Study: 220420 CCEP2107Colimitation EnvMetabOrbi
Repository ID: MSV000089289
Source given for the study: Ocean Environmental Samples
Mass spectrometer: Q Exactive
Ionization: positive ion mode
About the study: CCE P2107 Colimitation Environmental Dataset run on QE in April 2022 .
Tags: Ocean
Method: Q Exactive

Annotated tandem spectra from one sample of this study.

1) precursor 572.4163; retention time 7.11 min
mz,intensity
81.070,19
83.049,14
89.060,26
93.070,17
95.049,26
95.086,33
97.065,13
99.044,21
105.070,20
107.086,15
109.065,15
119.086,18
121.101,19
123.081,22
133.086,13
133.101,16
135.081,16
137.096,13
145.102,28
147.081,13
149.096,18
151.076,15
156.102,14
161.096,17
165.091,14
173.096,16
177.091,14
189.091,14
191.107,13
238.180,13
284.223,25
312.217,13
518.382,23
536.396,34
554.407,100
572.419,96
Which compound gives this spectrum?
C31H58NO8+; most likely C31H57NO8 as [M+H]+. No structure assigned. Estimated probability 0.75.
Assigned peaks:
- 81.070 C6H9+
- 83.049 C5H7O+
- 93.070 C7H9+
- 95.049 C6H7O+
- 95.086 C7H11+
- 97.065 C6H9O+
- 99.044 C5H7O2+
- 105.070 C8H9+
- 107.086 C8H11+
- 109.065 C7H9O+
- 119.086 C9H11+
- 121.101 C9H13+
- 123.081 C8H11O+
- 135.081 C9H11O+
- 137.096 C9H13O+
- 147.081 C10H11O+
- 149.096 C10H13O+
- 151.076 C9H11O2+
- 156.102 C8H14NO2+
- 161.096 C11H13O+
- 165.091 C10H13O2+
- 173.096 C12H13O+
- 177.091 C11H13O2+
- 189.091 C12H13O2+
- 191.107 C12H15O2+
- 238.180 C14H24NO2+
- 284.223 C16H30NO3+
- 312.217 C17H30NO4+
- 536.396 C31H54NO6+ (loss of 2 H2O)
- 554.407 C31H56NO7+ (loss of H2O)
- 572.419 C31H58NO8+ (precursor)

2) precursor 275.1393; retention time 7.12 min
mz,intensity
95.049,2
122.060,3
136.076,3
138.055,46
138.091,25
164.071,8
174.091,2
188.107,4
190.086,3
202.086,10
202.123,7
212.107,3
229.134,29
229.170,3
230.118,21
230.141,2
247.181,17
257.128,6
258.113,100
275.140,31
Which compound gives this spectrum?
C15H19N2O3+; most likely C15H18N2O3 as [M+H]+. No structure assigned. Estimated probability 0.83.
Assigned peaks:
- 138.055 C7H8NO2+
- 138.091 C8H12NO+
- 164.071 C9H10NO2+
- 202.086 C12H12NO2+ (loss of C3H7NO)
- 202.123 C13H16NO+ (loss of C2H3NO2)
- 229.134 C14H17N2O+ (loss of CH2O2)
- 230.118 C14H16NO2+ (loss of CH3NO)
- 257.128 C15H17N2O2+ (loss of H2O)
- 258.113 C15H16NO3+ (loss of NH3)
- 275.140 C15H19N2O3+ (precursor)

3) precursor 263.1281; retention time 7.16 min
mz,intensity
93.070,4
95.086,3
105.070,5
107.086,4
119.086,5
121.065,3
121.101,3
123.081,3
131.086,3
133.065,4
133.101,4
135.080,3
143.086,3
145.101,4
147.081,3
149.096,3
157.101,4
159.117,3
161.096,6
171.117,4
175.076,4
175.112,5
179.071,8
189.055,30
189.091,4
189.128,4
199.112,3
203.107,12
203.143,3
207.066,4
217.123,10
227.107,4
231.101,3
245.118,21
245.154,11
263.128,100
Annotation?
The ion is C15H19O4+. Estimated probability 1.00.
Assigned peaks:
- 93.070 C7H9+
- 95.086 C7H11+
- 105.070 C8H9+
- 107.086 C8H11+
- 119.086 C9H11+
- 121.065 C8H9O+
- 121.101 C9H13+
- 123.081 C8H11O+
- 131.086 C10H11+
- 133.065 C9H9O+
- 135.080 C9H11O+
- 143.086 C11H11+
- 147.081 C10H11O+
- 149.096 C10H13O+
- 157.101 C12H13+
- 159.117 C12H15+
- 161.096 C11H13O+
- 171.117 C13H15+ (loss of C2H4O4)
- 175.076 C11H11O2+ (loss of C4H8O2)
- 175.112 C12H15O+ (loss of C3H4O3)
- 179.071 C10H11O3+ (loss of C5H8O)
- 189.055 C11H9O3+ (loss of C4H10O)
- 189.091 C12H13O2+ (loss of C3H6O2)
- 189.128 C13H17O+ (loss of C2H2O3)
- 199.112 C14H15O+ (loss of CH2O2 + H2O)
- 203.107 C13H15O2+ (loss of C2H4O2)
- 207.066 C11H11O4+ (loss of C4H8)
- 217.123 C14H17O2+ (loss of CH2O2)
- 227.107 C15H15O2+ (loss of 2 H2O)
- 231.101 C14H15O3+ (loss of CH4O)
- 245.118 C15H17O3+ (loss of H2O)
- 263.128 C15H19O4+ (precursor)

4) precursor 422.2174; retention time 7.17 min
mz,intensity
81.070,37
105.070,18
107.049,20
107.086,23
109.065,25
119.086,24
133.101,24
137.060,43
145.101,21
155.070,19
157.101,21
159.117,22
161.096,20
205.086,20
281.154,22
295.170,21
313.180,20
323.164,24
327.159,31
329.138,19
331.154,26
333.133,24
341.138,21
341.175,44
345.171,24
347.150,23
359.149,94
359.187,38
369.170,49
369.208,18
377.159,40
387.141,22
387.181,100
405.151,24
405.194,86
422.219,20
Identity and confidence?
C22H32NO7+; most likely C22H28O7 as [M+NH4]+. No structure assigned. Estimated probability 0.95.
Assigned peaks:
- 81.070 C6H9+
- 105.070 C8H9+
- 107.049 C7H7O+
- 107.086 C8H11+
- 109.065 C7H9O+
- 119.086 C9H11+
- 137.060 C8H9O2+
- 155.070 C8H11O3+
- 157.101 C12H13+
- 159.117 C12H15+
- 161.096 C11H13O+
- 205.086 C12H13O3+
- 281.154 C19H21O2+
- 295.170 C20H23O2+
- 313.180 C20H25O3+
- 323.164 C21H23O3+ (loss of CH9NO4)
- 327.159 C20H23O4+ (loss of C2H9NO3)
- 329.138 C19H21O5+ (loss of C3H11NO2)
- 331.154 C19H23O5+ (loss of C3H9NO2)
- 333.133 C18H21O6+ (loss of C4H11NO)
- 341.138 C20H21O5+ (loss of C2H11NO2)
- 341.175 C21H25O4+ (loss of CH7NO3)
- 345.171 C20H25O5+ (loss of C2H7NO2)
- 347.150 C19H23O6+ (loss of C3H9NO)
- 359.149 C20H23O6+ (loss of C2H9NO)
- 359.187 C21H27O5+ (loss of CH5NO2)
- 369.170 C22H25O5+ (loss of 2 H2O + NH3)
- 377.159 C20H25O7+ (loss of C2H7N)
- 387.181 C22H27O6+ (loss of H2O + NH3)
- 422.219 C22H32NO7+ (precursor)

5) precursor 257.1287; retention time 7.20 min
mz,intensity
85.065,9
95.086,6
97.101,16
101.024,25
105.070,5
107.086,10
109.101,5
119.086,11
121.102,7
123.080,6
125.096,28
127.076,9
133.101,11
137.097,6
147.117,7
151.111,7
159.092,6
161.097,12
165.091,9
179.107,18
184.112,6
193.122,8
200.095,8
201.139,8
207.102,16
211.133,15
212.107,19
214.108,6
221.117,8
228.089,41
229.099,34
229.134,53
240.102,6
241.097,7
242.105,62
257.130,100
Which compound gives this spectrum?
The ion is C15H17N2O2+. Estimated probability 0.91.
Assigned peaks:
- 85.065 C5H9O+
- 95.086 C7H11+
- 97.101 C7H13+
- 105.070 C8H9+
- 107.086 C8H11+
- 109.101 C8H13+
- 119.086 C9H11+
- 121.102 C9H13+
- 123.080 C8H11O+
- 125.096 C8H13O+
- 127.076 C7H11O2+
- 137.097 C9H13O+
- 147.117 C11H15+
- 159.092 C10H11N2+ (loss of C5H6O2)
- 161.097 C11H13O+ (loss of C4H4N2O)
- 165.091 C10H13O2+ (loss of C5H4N2)
- 179.107 C11H15O2+ (loss of C4H2N2)
- 184.112 C13H14N+ (loss of C2H3NO2)
- 200.095 C12H12N2O+•
- 201.139 C13H17N2+ (loss of C2O2)
- 212.107 C14H14NO+ (loss of CH3NO)
- 228.089 C13H12N2O2+•
- 229.134 C14H17N2O+ (loss of CO)
- 240.102 C15H14NO2+ (loss of NH3)
- 241.097 C14H13N2O2+ (loss of CH4)
- 242.105 C14H14N2O2+•
- 257.130 C15H17N2O2+ (precursor)

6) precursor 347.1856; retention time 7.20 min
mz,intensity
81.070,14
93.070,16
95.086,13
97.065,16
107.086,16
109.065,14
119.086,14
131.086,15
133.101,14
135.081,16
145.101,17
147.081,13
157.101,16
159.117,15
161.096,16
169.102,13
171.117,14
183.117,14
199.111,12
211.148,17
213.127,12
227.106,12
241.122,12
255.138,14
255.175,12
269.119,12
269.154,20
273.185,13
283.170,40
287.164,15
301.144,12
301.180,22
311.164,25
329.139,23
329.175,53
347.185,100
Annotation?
The ion is C20H27O5+. Estimated probability 1.00.
Assigned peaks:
- 81.070 C6H9+
- 93.070 C7H9+
- 95.086 C7H11+
- 97.065 C6H9O+
- 107.086 C8H11+
- 109.065 C7H9O+
- 119.086 C9H11+
- 131.086 C10H11+
- 135.081 C9H11O+
- 147.081 C10H11O+
- 157.101 C12H13+
- 159.117 C12H15+
- 161.096 C11H13O+
- 169.102 C13H13+
- 171.117 C13H15+
- 183.117 C14H15+
- 199.111 C14H15O+
- 211.148 C16H19+
- 213.127 C15H17O+
- 227.106 C15H15O2+
- 241.122 C16H17O2+
- 255.138 C17H19O2+ (loss of C3H8O3)
- 255.175 C18H23O+ (loss of C2H4O4)
- 269.154 C18H21O2+ (loss of C2H6O3)
- 273.185 C18H25O2+ (loss of C2H2O3)
- 283.170 C19H23O2+ (loss of CH2O2 + H2O)
- 287.164 C18H23O3+ (loss of C2H4O2)
- 301.144 C18H21O4+ (loss of C2H6O)
- 301.180 C19H25O3+ (loss of CH2O2)
- 311.164 C20H23O3+ (loss of 2 H2O)
- 329.175 C20H25O4+ (loss of H2O)
- 347.185 C20H27O5+ (precursor)

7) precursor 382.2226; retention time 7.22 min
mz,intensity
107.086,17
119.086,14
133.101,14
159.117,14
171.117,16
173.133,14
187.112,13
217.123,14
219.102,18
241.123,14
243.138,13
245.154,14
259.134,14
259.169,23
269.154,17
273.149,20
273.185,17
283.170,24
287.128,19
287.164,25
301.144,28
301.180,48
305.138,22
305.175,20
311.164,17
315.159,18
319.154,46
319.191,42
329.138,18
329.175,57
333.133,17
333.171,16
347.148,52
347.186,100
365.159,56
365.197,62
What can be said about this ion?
C20H32NO6+; most likely C20H28O6 as [M+NH4]+. No structure assigned. Estimated probability 0.98.
Assigned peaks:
- 107.086 C8H11+
- 119.086 C9H11+
- 159.117 C12H15+
- 171.117 C13H15+
- 173.133 C13H17+
- 187.112 C13H15O+
- 217.123 C14H17O2+
- 219.102 C13H15O3+
- 245.154 C16H21O2+
- 259.169 C17H23O2+
- 269.154 C18H21O2+
- 273.149 C17H21O3+
- 273.185 C18H25O2+
- 283.170 C19H23O2+ (loss of CH9NO4)
- 287.128 C17H19O4+ (loss of C3H13NO2)
- 287.164 C18H23O3+ (loss of C2H9NO3)
- 301.144 C18H21O4+ (loss of C2H11NO2)
- 301.180 C19H25O3+ (loss of CH7NO3)
- 305.138 C17H21O5+ (loss of C3H11NO)
- 305.175 C18H25O4+ (loss of C2H7NO2)
- 311.164 C20H23O3+ (loss of H9NO3)
- 315.159 C19H23O4+ (loss of CH9NO2)
- 319.154 C18H23O5+ (loss of C2H9NO)
- 319.191 C19H27O4+ (loss of CH5NO2)
- 329.175 C20H25O4+ (loss of 2 H2O + NH3)
- 333.171 C19H25O5+ (loss of CH7NO)
- 347.186 C20H27O5+ (loss of H2O + NH3)
- 365.197 C20H29O6+ (loss of NH3)

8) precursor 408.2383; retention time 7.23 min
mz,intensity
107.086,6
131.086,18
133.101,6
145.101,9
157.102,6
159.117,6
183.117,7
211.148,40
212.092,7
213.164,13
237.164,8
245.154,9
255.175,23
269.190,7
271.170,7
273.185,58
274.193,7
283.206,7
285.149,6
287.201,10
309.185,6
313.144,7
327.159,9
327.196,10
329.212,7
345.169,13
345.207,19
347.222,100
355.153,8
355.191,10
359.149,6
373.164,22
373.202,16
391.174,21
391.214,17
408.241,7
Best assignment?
C22H34NO6+; most likely C22H30O6 as [M+NH4]+. No structure assigned. Estimated probability 0.99.
Assigned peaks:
- 107.086 C8H11+
- 131.086 C10H11+
- 157.102 C12H13+
- 159.117 C12H15+
- 183.117 C14H15+
- 211.148 C16H19+
- 212.092 C10H14NO4+
- 213.164 C16H21+
- 245.154 C16H21O2+
- 255.175 C18H23O+
- 269.190 C19H25O+
- 271.170 C18H23O2+
- 273.185 C18H25O2+
- 283.206 C20H27O+
- 287.201 C19H27O2+
- 309.185 C21H25O2+ (loss of CH9NO4)
- 313.144 C19H21O4+ (loss of C3H13NO2)
- 327.159 C20H23O4+ (loss of C2H11NO2)
- 327.196 C21H27O3+ (loss of CH7NO3)
- 329.212 C21H29O3+ (loss of CH5NO3)
- 345.169 C20H25O5+ (loss of C2H9NO)
- 345.207 C21H29O4+ (loss of CH5NO2)
- 347.222 C21H31O4+ (loss of CH3NO2)
- 355.191 C22H27O4+ (loss of 2 H2O + NH3)
- 373.202 C22H29O5+ (loss of H2O + NH3)
- 408.241 C22H34NO6+ (precursor)

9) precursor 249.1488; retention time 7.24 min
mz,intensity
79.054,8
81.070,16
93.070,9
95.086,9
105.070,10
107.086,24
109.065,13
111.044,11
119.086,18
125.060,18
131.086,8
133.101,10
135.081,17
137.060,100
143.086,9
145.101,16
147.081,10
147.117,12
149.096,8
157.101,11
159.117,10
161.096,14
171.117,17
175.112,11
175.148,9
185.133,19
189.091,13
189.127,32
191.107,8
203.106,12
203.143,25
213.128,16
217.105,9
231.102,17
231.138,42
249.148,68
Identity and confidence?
C15H21O3+; most likely C15H20O3 as [M+H]+. No structure assigned. Estimated probability 0.79.
Assigned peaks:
- 79.054 C6H7+
- 81.070 C6H9+
- 93.070 C7H9+
- 95.086 C7H11+
- 105.070 C8H9+
- 107.086 C8H11+
- 109.065 C7H9O+
- 111.044 C6H7O2+
- 119.086 C9H11+
- 125.060 C7H9O2+
- 131.086 C10H11+
- 135.081 C9H11O+
- 137.060 C8H9O2+
- 143.086 C11H11+
- 147.081 C10H11O+
- 147.117 C11H15+
- 149.096 C10H13O+
- 157.101 C12H13+ (loss of C3H8O3)
- 159.117 C12H15+ (loss of C3H6O3)
- 161.096 C11H13O+ (loss of C4H8O2)
- 171.117 C13H15+ (loss of C2H6O3)
- 175.112 C12H15O+ (loss of C3H6O2)
- 175.148 C13H19+ (loss of C2H2O3)
- 185.133 C14H17+ (loss of CH2O2 + H2O)
- 189.091 C12H13O2+ (loss of C3H8O)
- 189.127 C13H17O+ (loss of C2H4O2)
- 191.107 C12H15O2+ (loss of C3H6O)
- 203.106 C13H15O2+ (loss of C2H6O)
- 203.143 C14H19O+ (loss of CH2O2)
- 213.128 C15H17O+ (loss of 2 H2O)
- 231.138 C15H19O2+ (loss of H2O)
- 249.148 C15H21O3+ (precursor)

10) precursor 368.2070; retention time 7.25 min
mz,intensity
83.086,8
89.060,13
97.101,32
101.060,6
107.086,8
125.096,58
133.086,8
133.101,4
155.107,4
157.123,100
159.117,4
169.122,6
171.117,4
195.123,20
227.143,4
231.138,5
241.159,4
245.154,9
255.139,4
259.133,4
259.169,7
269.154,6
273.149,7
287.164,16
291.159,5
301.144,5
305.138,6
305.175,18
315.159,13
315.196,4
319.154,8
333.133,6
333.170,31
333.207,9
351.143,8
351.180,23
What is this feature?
C19H30NO6+; most likely C19H26O6 as [M+NH4]+. No structure assigned. Estimated probability 0.99.
Assigned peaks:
- 83.086 C6H11+
- 89.060 C4H9O2+
- 97.101 C7H13+
- 101.060 C5H9O2+
- 107.086 C8H11+
- 125.096 C8H13O+
- 157.123 C9H17O2+
- 169.122 C10H17O2+
- 195.123 C8H19O5+
- 227.143 C16H19O+
- 231.138 C15H19O2+
- 241.159 C17H21O+
- 245.154 C16H21O2+
- 259.133 C16H19O3+
- 259.169 C17H23O2+
- 269.154 C18H21O2+ (loss of CH9NO4)
- 273.149 C17H21O3+ (loss of C2H9NO3)
- 287.164 C18H23O3+ (loss of CH7NO3)
- 291.159 C17H23O4+ (loss of C2H7NO2)
- 301.144 C18H21O4+ (loss of CH9NO2)
- 305.138 C17H21O5+ (loss of C2H9NO)
- 305.175 C18H25O4+ (loss of CH5NO2)
- 315.159 C19H23O4+ (loss of 2 H2O + NH3)
- 319.154 C18H23O5+ (loss of CH7NO)
- 333.170 C19H25O5+ (loss of H2O + NH3)
- 351.180 C19H27O6+ (loss of NH3)

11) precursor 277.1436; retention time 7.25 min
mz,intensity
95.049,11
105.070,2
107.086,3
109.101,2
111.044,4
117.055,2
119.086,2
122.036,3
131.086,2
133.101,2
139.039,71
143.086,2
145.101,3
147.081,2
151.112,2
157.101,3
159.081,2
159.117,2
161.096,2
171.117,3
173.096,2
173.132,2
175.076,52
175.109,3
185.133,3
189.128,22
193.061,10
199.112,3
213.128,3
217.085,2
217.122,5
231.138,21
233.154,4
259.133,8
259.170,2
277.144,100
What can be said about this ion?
The ion is C16H21O4+. Estimated probability 1.00.
Assigned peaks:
- 95.049 C6H7O+
- 107.086 C8H11+
- 111.044 C6H7O2+
- 139.039 C7H7O3+
- 171.117 C13H15+
- 175.076 C11H11O2+
- 189.128 C13H17O+ (loss of C3H4O3)
- 217.122 C14H17O2+ (loss of C2H4O2)
- 231.138 C15H19O2+ (loss of CH2O2)
- 233.154 C15H21O2+ (loss of CO2)
- 259.133 C16H19O3+ (loss of H2O)
- 277.144 C16H21O4+ (precursor)

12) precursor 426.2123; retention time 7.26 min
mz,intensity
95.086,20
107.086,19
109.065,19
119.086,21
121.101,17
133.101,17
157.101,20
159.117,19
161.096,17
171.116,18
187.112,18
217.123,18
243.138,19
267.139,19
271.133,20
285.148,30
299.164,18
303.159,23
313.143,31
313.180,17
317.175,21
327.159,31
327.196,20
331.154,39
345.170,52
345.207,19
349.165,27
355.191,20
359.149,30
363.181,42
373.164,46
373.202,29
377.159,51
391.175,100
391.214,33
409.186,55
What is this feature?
C21H32NO8+; most likely C21H28O8 as [M+NH4]+. No structure assigned. Estimated probability 0.97.
Assigned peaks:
- 95.086 C7H11+
- 107.086 C8H11+
- 109.065 C7H9O+
- 119.086 C9H11+
- 121.101 C9H13+
- 157.101 C12H13+
- 159.117 C12H15+
- 161.096 C11H13O+
- 171.116 C13H15+
- 187.112 C13H15O+
- 217.123 C14H17O2+
- 243.138 C16H19O2+
- 267.139 C18H19O2+
- 285.148 C18H21O3+
- 299.164 C19H23O3+
- 303.159 C18H23O4+
- 313.143 C19H21O4+
- 313.180 C20H25O3+
- 317.175 C19H25O4+
- 327.159 C20H23O4+ (loss of CH9NO4)
- 331.154 C19H23O5+ (loss of C2H9NO3)
- 345.170 C20H25O5+ (loss of CH7NO3)
- 349.165 C19H25O6+ (loss of C2H7NO2)
- 359.149 C20H23O6+ (loss of CH9NO2)
- 363.181 C20H27O6+ (loss of CH5NO2)
- 373.164 C21H25O6+ (loss of 2 H2O + NH3)
- 377.159 C20H25O7+ (loss of CH7NO)
- 391.175 C21H27O7+ (loss of H2O + NH3)
- 409.186 C21H29O8+ (loss of NH3)

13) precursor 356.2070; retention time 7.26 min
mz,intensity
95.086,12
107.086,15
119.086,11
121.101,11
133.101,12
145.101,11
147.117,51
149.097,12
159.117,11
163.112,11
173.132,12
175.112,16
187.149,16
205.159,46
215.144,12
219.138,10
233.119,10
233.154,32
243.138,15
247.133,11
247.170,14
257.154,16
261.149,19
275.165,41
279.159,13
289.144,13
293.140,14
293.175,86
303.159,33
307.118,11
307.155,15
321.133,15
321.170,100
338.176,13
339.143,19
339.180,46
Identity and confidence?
C18H30NO6+; most likely C18H26O6 as [M+NH4]+. No structure assigned. Estimated probability 0.96.
Assigned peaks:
- 95.086 C7H11+
- 107.086 C8H11+
- 119.086 C9H11+
- 121.101 C9H13+
- 147.117 C11H15+
- 149.097 C10H13O+
- 159.117 C12H15+
- 163.112 C11H15O+
- 173.132 C13H17+
- 175.112 C12H15O+
- 187.149 C14H19+
- 205.159 C14H21O+
- 215.144 C15H19O+
- 219.138 C14H19O2+
- 233.154 C15H21O2+
- 243.138 C16H19O2+
- 247.133 C15H19O3+
- 247.170 C16H23O2+
- 257.154 C17H21O2+ (loss of CH9NO4)
- 261.149 C16H21O3+ (loss of C2H9NO3)
- 275.165 C17H23O3+ (loss of CH7NO3)
- 279.159 C16H23O4+ (loss of C2H7NO2)
- 289.144 C17H21O4+ (loss of CH9NO2)
- 293.140 C16H21O5+ (loss of C2H9NO)
- 293.175 C17H25O4+ (loss of CH5NO2)
- 303.159 C18H23O4+ (loss of 2 H2O + NH3)
- 307.155 C17H23O5+ (loss of CH7NO)
- 321.170 C18H25O5+ (loss of H2O + NH3)
- 339.180 C18H27O6+ (loss of NH3)

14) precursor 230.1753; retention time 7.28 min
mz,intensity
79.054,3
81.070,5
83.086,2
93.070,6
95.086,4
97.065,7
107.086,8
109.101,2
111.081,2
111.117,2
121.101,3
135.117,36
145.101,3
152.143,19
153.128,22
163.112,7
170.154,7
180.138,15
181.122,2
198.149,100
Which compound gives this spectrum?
C12H24NO3+; most likely C12H23NO3 as [M+H]+. No structure assigned. Likely class: Fatty Acyls. Estimated probability 1.00.
Assigned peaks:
- 81.070 C6H9+
- 93.070 C7H9+
- 97.065 C6H9O+
- 107.086 C8H11+
- 135.117 C10H15+ (loss of C2H9NO3)
- 152.143 C10H18N+ (loss of C2H6O3)
- 153.128 C10H17O+ (loss of C2H7NO2)
- 163.112 C11H15O+ (loss of CH9NO2)
- 170.154 C10H20NO+ (loss of C2H4O2)
- 180.138 C11H18NO+ (loss of CH6O2)
- 198.149 C11H20NO2+ (loss of CH4O)

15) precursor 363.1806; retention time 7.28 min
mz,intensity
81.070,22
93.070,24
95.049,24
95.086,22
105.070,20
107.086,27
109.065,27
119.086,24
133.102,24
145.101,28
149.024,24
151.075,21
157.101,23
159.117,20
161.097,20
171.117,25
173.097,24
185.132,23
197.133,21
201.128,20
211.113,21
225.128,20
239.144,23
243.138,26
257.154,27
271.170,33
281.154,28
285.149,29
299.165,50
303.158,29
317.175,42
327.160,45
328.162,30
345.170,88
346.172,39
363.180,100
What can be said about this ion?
The ion is C20H27O6+. Estimated probability 1.00.
Assigned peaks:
- 81.070 C6H9+
- 93.070 C7H9+
- 95.049 C6H7O+
- 95.086 C7H11+
- 105.070 C8H9+
- 107.086 C8H11+
- 109.065 C7H9O+
- 119.086 C9H11+
- 149.024 C8H5O3+
- 151.075 C9H11O2+
- 157.101 C12H13+
- 159.117 C12H15+
- 161.097 C11H13O+
- 171.117 C13H15+
- 173.097 C12H13O+
- 185.132 C14H17+
- 197.133 C15H17+
- 201.128 C14H17O+
- 211.113 C15H15O+
- 225.128 C16H17O+
- 239.144 C17H19O+
- 243.138 C16H19O2+
- 257.154 C17H21O2+
- 271.170 C18H23O2+ (loss of C2H4O4)
- 281.154 C19H21O2+ (loss of CH6O4)
- 285.149 C18H21O3+ (loss of C2H6O3)
- 299.165 C19H23O3+ (loss of CH2O2 + H2O)
- 317.175 C19H25O4+ (loss of CH2O2)
- 327.160 C20H23O4+ (loss of 2 H2O)
- 345.170 C20H25O5+ (loss of H2O)
- 363.180 C20H27O6+ (precursor)

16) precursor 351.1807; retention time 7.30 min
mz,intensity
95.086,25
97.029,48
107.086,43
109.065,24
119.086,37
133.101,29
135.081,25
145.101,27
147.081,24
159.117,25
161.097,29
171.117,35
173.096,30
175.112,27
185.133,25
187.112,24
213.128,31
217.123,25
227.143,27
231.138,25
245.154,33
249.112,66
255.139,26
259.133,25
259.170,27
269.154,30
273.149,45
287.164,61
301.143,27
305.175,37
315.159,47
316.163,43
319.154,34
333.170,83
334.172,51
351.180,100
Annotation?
The ion is C19H27O6+. Estimated probability 0.99.
Assigned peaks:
- 95.086 C7H11+
- 97.029 C5H5O2+
- 107.086 C8H11+
- 109.065 C7H9O+
- 119.086 C9H11+
- 135.081 C9H11O+
- 147.081 C10H11O+
- 159.117 C12H15+
- 161.097 C11H13O+
- 171.117 C13H15+
- 173.096 C12H13O+
- 175.112 C12H15O+
- 185.133 C14H17+
- 187.112 C13H15O+
- 213.128 C15H17O+
- 217.123 C14H17O2+
- 227.143 C16H19O+
- 231.138 C15H19O2+
- 245.154 C16H21O2+
- 249.112 C14H17O4+
- 255.139 C17H19O2+ (loss of C2H8O4)
- 259.133 C16H19O3+ (loss of C3H8O3)
- 259.170 C17H23O2+ (loss of C2H4O4)
- 269.154 C18H21O2+ (loss of CH6O4)
- 273.149 C17H21O3+ (loss of C2H6O3)
- 287.164 C18H23O3+ (loss of CH2O2 + H2O)
- 301.143 C18H21O4+ (loss of CH6O2)
- 305.175 C18H25O4+ (loss of CH2O2)
- 315.159 C19H23O4+ (loss of 2 H2O)
- 319.154 C18H23O5+ (loss of CH4O)
- 333.170 C19H25O5+ (loss of H2O)
- 351.180 C19H27O6+ (precursor)

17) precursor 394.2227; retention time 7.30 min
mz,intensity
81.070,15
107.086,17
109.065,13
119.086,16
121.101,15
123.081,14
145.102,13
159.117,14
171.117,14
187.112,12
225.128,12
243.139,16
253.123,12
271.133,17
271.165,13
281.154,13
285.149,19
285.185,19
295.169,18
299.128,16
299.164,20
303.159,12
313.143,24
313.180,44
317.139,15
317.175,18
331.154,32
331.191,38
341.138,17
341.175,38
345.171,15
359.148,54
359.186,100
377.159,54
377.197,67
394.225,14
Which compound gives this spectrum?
C21H32NO6+; most likely C21H28O6 as [M+NH4]+. No structure assigned. Estimated probability 0.97.
Assigned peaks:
- 81.070 C6H9+
- 107.086 C8H11+
- 109.065 C7H9O+
- 119.086 C9H11+
- 121.101 C9H13+
- 123.081 C8H11O+
- 159.117 C12H15+
- 171.117 C13H15+
- 187.112 C13H15O+
- 243.139 C16H19O2+
- 281.154 C19H21O2+
- 285.149 C18H21O3+
- 285.185 C19H25O2+
- 295.169 C20H23O2+ (loss of CH9NO4)
- 299.128 C18H19O4+ (loss of C3H13NO2)
- 299.164 C19H23O3+ (loss of C2H9NO3)
- 303.159 C18H23O4+ (loss of C3H9NO2)
- 313.143 C19H21O4+ (loss of C2H11NO2)
- 313.180 C20H25O3+ (loss of CH7NO3)
- 317.139 C18H21O5+ (loss of C3H11NO)
- 317.175 C19H25O4+ (loss of C2H7NO2)
- 331.154 C19H23O5+ (loss of C2H9NO)
- 331.191 C20H27O4+ (loss of CH5NO2)
- 341.175 C21H25O4+ (loss of 2 H2O + NH3)
- 345.171 C20H25O5+ (loss of CH7NO)
- 359.186 C21H27O5+ (loss of H2O + NH3)
- 377.197 C21H29O6+ (loss of NH3)
- 394.225 C21H32NO6+ (precursor)

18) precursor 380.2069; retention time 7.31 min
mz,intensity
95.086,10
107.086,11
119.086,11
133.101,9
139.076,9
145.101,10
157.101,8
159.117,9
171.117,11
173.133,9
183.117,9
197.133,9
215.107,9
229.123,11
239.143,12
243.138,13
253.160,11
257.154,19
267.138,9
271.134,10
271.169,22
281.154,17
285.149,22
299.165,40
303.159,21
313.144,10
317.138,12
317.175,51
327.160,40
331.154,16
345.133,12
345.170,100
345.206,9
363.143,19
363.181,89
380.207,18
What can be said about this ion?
C20H30NO6+; most likely C20H26O6 as [M+NH4]+. No structure assigned. Estimated probability 0.99.
Assigned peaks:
- 95.086 C7H11+
- 107.086 C8H11+
- 119.086 C9H11+
- 139.076 C8H11O2+
- 157.101 C12H13+
- 159.117 C12H15+
- 171.117 C13H15+
- 173.133 C13H17+
- 183.117 C14H15+
- 197.133 C15H17+
- 215.107 C14H15O2+
- 229.123 C15H17O2+
- 239.143 C17H19O+
- 243.138 C16H19O2+
- 253.160 C18H21O+
- 257.154 C17H21O2+
- 267.138 C18H19O2+
- 271.134 C17H19O3+
- 271.169 C18H23O2+
- 281.154 C19H21O2+ (loss of CH9NO4)
- 285.149 C18H21O3+ (loss of C2H9NO3)
- 299.165 C19H23O3+ (loss of CH7NO3)
- 303.159 C18H23O4+ (loss of C2H7NO2)
- 313.144 C19H21O4+ (loss of CH9NO2)
- 317.138 C18H21O5+ (loss of C2H9NO)
- 317.175 C19H25O4+ (loss of CH5NO2)
- 327.160 C20H23O4+ (loss of 2 H2O + NH3)
- 331.154 C19H23O5+ (loss of CH7NO)
- 345.170 C20H25O5+ (loss of H2O + NH3)
- 363.181 C20H27O6+ (loss of NH3)
- 380.207 C20H30NO6+ (precursor)
